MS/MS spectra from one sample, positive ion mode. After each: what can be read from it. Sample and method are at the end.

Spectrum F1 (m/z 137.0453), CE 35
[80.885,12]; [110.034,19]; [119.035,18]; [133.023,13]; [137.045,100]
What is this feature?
Likely formula C5H4N4O ([M+H]+, ion C5H5N4O+). Eluted at 375 s.
Ranked candidates for C5H4N4O [M+H]+: Allopurinol, Oc1ncnc2n[nH]cc12: 0.41 | Hypoxanthine, Oc1ncnc2nc[nH]c12: 0.27 | 9-hydroxypurine, On1cnc2cncnc21: 0.19 | none of these: 0.13
Annotated peaks: m/z 137.045 precursor | m/z 119.035 C5H3N4+ (H2O lost) | m/z 110.034 C4H4N3O+ (HCN lost)

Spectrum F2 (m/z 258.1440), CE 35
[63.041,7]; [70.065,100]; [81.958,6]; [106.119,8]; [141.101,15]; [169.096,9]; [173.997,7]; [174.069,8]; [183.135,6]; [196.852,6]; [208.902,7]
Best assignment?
Likely formula C11H19N3O4 ([M+H]+, ion C11H20N3O4+). Likely class: Carboxylic acids and derivatives. Eluted at 377 s.
Ranked candidates for C11H19N3O4 [M+H]+: Pro-Ala-Ala, CC(NC(=O)C(C)NC(=O)C1CCCN1)C(=O)O: 0.46 | none of these: 0.54
Annotated peaks: m/z 169.096 C8H13N2O2+ (C3H7NO2 lost) | m/z 141.101 C7H13N2O+ | m/z 70.065 C4H8N+

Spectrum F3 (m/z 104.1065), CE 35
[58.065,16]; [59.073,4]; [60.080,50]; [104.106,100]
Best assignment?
Composition C5H14NO+; not identified further. Likely class: Organonitrogen compounds. May be an in-source fragment. Eluted at 379 s.
Annotated peaks: m/z 104.106 precursor | m/z 60.080 C3H10N+ (C2H4O lost) | m/z 58.065 C3H8N+ (C2H6O lost)

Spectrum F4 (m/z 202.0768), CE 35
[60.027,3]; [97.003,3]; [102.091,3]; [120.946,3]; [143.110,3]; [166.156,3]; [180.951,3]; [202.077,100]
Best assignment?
No confident match or formula. Eluted at 387 s.

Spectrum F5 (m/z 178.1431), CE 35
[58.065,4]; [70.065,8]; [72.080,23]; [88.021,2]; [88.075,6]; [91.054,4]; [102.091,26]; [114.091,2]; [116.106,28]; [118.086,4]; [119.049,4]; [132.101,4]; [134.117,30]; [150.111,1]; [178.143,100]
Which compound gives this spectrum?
Composition C8H20NO3+; not identified further. Likely class: Organonitrogen compounds. Eluted at 423 s.
Annotated peaks: m/z 178.143 precursor | m/z 134.117 C6H16NO2+ (C2H4O lost) | m/z 132.101 C6H14NO2+ (C2H6O lost) | m/z 118.086 C5H12NO2+ (C3H8O lost) | m/z 116.106 C6H14NO+ (C2H6O2 lost) | m/z 114.091 C6H12NO+ (C2H8O2 lost) | m/z 102.091 C5H12NO+ (C3H8O2 lost) | m/z 91.054 C7H7+ (CH13NO3 lost) | m/z 88.075 C4H10NO+ (C4H10O2 lost) | m/z 72.080 C4H10N+ | m/z 70.065 C4H8N+ | m/z 58.065 C3H8N+

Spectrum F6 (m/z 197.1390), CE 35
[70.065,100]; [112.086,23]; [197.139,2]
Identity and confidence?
Composition C9H17N4O+; not identified further. Eluted at 423 s.
Annotated peaks: m/z 197.139 precursor | m/z 112.086 C5H10N3+ (C4H7NO lost) | m/z 70.065 C4H8N+

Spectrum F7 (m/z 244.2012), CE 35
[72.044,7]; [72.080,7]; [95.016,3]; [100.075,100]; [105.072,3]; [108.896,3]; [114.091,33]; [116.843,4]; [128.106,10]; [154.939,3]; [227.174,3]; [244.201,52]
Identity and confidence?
Likely formula C12H25N3O2 ([M+H]+, ion C12H26N3O2+). Likely class: Carboxylic acids and derivatives. Eluted at 425 s.
Ranked candidates for C12H25N3O2 [M+H]+: CCC(=O)NCCCCNCCCNC(C)=O (in silico): 0.11 | CCC(=O)NCCCNCCCCNC(C)=O (in silico): 0.05 | none of these: 0.84
Annotated peaks: m/z 244.201 precursor | m/z 128.106 C7H14NO+ | m/z 114.091 C6H12NO+ | m/z 100.075 C5H10NO+ | m/z 72.080 C4H10N+ | m/z 72.044 C3H6NO+

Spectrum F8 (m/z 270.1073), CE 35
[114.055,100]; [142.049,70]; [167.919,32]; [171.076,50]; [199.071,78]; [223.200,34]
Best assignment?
Composition C11H16N3O5+; not identified further. Eluted at 438 s.
Annotated peaks: m/z 199.071 C8H11N2O4+ (C3H5NO lost) | m/z 171.076 C7H11N2O3+ (C4H5NO2 lost) | m/z 142.049 C6H8NO3+ | m/z 114.055 C5H8NO2+

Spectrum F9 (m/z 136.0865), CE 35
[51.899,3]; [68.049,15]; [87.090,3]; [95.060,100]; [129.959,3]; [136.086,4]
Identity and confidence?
Composition C7H10N3+; not identified further. Eluted at 444 s.
Annotated peaks: m/z 136.086 precursor | m/z 95.060 C5H7N2+ (C2H3N lost) | m/z 68.049 C4H6N+ (C3H4N2 lost)

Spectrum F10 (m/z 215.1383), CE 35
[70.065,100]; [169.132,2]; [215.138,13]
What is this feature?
Composition C10H19N2O3+; not identified further. Likely class: Carboxylic acids and derivatives. Eluted at 450 s.
Ranked candidates for C10H18N2O3 [M+H]+: H-Pro-Val-OH, CC(C)C(NC(=O)C1CCCN1)C(=O)O: 0.16 | none of these: 0.84
Annotated peaks: m/z 215.138 precursor | m/z 70.065 C4H8N+

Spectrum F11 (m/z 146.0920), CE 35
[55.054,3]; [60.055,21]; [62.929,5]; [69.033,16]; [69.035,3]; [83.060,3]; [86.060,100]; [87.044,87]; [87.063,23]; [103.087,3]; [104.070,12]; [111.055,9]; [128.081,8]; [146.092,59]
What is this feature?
Likely formula C5H11N3O2 ([M+H]+, ion C5H12N3O2+). Eluted at 451 s.
Ranked candidates for C5H11N3O2 [M+H]+: 4-guanidinobutanoic acid, NC(N)=NCCCC(=O)O: 0.40 | 4-(hydrazinylmethylideneamino)butanoic acid, NN=CNCCCC(=O)O: 0.09 | none of these: 0.51
Annotated peaks: m/z 146.092 precursor | m/z 128.081 C5H10N3O+ (H2O lost) | m/z 111.055 C5H7N2O+ (H2O + NH3 lost) | m/z 104.070 C4H10NO2+ (CH2N2 lost) | m/z 87.044 C4H7O2+ (CH5N3 lost) | m/z 86.060 C4H8NO+ (CH4N2O lost) | m/z 69.033 C4H5O+ (CH7N3O lost)

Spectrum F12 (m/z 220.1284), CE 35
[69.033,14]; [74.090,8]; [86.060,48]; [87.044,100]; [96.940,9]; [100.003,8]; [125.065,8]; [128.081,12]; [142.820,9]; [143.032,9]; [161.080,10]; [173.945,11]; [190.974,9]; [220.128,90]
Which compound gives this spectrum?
Likely formula C8H17N3O4 ([M+H]+, ion C8H18N3O4+). Eluted at 473 s.
Ranked candidates for C8H17N3O4 [M+H]+: NC(N)=NCCCC(=O)OCC(O)CO (in silico): 0.19 | NC(N)=NCCCC(=O)OC(CO)CO (in silico): 0.04 | none of these: 0.77
Annotated peaks: m/z 220.128 precursor | m/z 161.080 C7H13O4+ (CH5N3 lost) | m/z 128.081 C5H10N3O+ (C3H8O3 lost) | m/z 100.003 C3H2NO3+ | m/z 87.044 C4H7O2+ | m/z 86.060 C4H8NO+ | m/z 69.033 C4H5O+

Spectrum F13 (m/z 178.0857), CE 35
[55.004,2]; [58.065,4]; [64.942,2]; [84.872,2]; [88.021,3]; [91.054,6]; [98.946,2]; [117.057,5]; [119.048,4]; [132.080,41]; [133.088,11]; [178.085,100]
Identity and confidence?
Likely formula C10H11NO2 ([M+H]+, ion C10H12NO2+). Eluted at 488 s.
Ranked candidates for C10H11NO2 [M+H]+: 1,2,3,4-tetrahydroquinoline-2-carboxylic acid, O=C(O)C1CCc2ccccc2N1: 0.44 | 1,2,3,4-tetrahydroquinolin-2-yl formate, O=COC1CCc2ccccc2N1: 0.04 | none of these: 0.52
Annotated peaks: m/z 178.085 precursor | m/z 132.080 C9H10N+ (CH2O2 lost) | m/z 119.048 C8H7O+ (C2H5NO lost) | m/z 117.057 C8H7N+• | m/z 91.054 C7H7+ (C3H5NO2 lost) | m/z 58.065 C3H8N+

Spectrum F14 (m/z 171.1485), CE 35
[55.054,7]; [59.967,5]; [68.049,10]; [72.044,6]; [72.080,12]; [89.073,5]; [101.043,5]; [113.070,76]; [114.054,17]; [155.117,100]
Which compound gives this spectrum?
Composition C9H19N2O+; not identified further. Eluted at 494 s.
Annotated peaks: m/z 155.117 C8H15N2O+ (CH4 lost) | m/z 113.070 C5H9N2O+ (C4H10 lost) | m/z 72.080 C4H10N+ (C5H9NO lost) | m/z 72.044 C3H6NO+ (C6H13N lost) | m/z 68.049 C4H6N+ | m/z 55.054 C4H7+

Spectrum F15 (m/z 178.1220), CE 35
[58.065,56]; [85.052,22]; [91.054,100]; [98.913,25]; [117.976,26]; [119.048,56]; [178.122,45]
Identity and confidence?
Composition C11H16NO+; not identified further. Eluted at 496 s.
Ranked candidates for C11H16NO [M]+: (3-formylphenyl)methyl-trimethylazanium, C[N+](C)(C)Cc1cccc(C=O)c1: 0.17 | (2-formylphenyl)methyl-trimethylazanium, C[N+](C)(C)Cc1ccccc1C=O: 0.17 | trimethyl(phenacyl)azanium, C[N+](C)(C)CC(=O)c1ccccc1: 0.16 | (4-formylphenyl)methyl-trimethylazanium, C[N+](C)(C)Cc1ccc(C=O)cc1: 0.04 | none of these: 0.46
Annotated peaks: m/z 178.122 precursor | m/z 119.048 C8H7O+ (C3H9N lost) | m/z 91.054 C7H7+ (C4H9NO lost) | m/z 58.065 C3H8N+

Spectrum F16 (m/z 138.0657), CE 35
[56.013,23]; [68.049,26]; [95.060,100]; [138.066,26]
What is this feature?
Likely formula C6H7N3O ([M+H]+, ion C6H8N3O+). Eluted at 521 s.
Annotated peaks: m/z 138.066 precursor | m/z 95.060 C5H7N2+ (HNCO lost) | m/z 68.049 C4H6N+ (C2H2N2O lost) | m/z 56.013 C2H2NO+ (C4H6N2 lost)

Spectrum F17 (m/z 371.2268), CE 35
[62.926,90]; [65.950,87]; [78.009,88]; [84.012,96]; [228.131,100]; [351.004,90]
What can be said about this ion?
Unassigned. Eluted at 529 s.

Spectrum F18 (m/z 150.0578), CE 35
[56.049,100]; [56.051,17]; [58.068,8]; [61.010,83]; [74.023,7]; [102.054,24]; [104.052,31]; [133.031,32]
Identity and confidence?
Neutral formula C5H11NO2S ([M+H]+); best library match Methionine, SMILES CSCCC(N)C(=O)O. Compound class: Organic acids and derivatives / Carboxylic acids and derivatives. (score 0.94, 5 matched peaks). Eluted at 530 s.
Annotated peaks: m/z 133.031 C5H9O2S+ (NH3 lost) | m/z 104.052 C4H10NS+ (CH2O2 lost) | m/z 102.054 C4H8NO2+ (CH4S lost) | m/z 61.010 C2H5S+ (C3H7NO2 lost) | m/z 56.049 C3H6N+ (C2H6O2S lost)

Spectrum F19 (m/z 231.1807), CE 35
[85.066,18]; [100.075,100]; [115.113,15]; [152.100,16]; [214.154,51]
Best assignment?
Composition C10H23N4O2+; not identified further. Eluted at 531 s.
Annotated peaks: m/z 214.154 C10H20N3O2+ (NH3 lost) | m/z 100.075 C5H10NO+

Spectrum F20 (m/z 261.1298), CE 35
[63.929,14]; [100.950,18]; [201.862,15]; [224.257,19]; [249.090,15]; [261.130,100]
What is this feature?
Unassigned. Eluted at 535 s.

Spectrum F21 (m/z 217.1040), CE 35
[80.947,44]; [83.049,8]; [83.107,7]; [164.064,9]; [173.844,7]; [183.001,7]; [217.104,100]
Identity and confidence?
Not annotated. Eluted at 538 s.

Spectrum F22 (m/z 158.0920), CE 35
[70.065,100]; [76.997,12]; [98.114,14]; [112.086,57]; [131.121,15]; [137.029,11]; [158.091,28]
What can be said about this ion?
Composition C6H12N3O2+; not identified further. Eluted at 545 s.
Ranked candidates for C6H11N3O2 [M+H]+: 4,6-dimethyl-1,2,5-triazepane-3,7-dione, CC1NC(C)C(O)=NN=C1O: 0.11 | none of these: 0.89
Annotated peaks: m/z 158.091 precursor | m/z 112.086 C5H10N3+ (CH2O2 lost) | m/z 70.065 C4H8N+ (C2H4N2O2 lost)

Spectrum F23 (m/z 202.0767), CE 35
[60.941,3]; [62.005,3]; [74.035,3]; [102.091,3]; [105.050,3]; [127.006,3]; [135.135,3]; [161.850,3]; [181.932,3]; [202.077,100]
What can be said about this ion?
No annotation. Eluted at 565 s.

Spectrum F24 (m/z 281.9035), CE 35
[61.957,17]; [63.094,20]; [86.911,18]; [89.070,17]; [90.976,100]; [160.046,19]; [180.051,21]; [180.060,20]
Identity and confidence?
No confident match or formula. Eluted at 574 s.

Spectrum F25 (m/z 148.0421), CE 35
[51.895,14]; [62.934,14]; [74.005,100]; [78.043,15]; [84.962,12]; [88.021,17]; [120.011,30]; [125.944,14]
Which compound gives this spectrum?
Composition C5H10NO2S+; not identified further. Likely class: Carboxylic acids and derivatives. Eluted at 582 s.
Ranked candidates for C5H9NO2S [M+H]+: ethyl 2-(methylamino)-2-sulfanylideneacetate, CCOC(=O)C(=S)NC: 0.13 | none of these: 0.87
Annotated peaks: m/z 120.011 C3H6NO2S+ (C2H4 lost) | m/z 88.021 C3H6NS+ (C2H4O2 lost) | m/z 74.005 C2H4NS+ (C3H6O2 lost)

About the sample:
Species: Homo sapiens
MS platform: Obitrap ID-X Tribrid
Decomposition stage: Fresh
Method: HILIC, positive ESI, metabolomics
Time: 2-10 days (fresh, pre-placement)
Clinical group: deceased body donor
Material: tibial bone
Project: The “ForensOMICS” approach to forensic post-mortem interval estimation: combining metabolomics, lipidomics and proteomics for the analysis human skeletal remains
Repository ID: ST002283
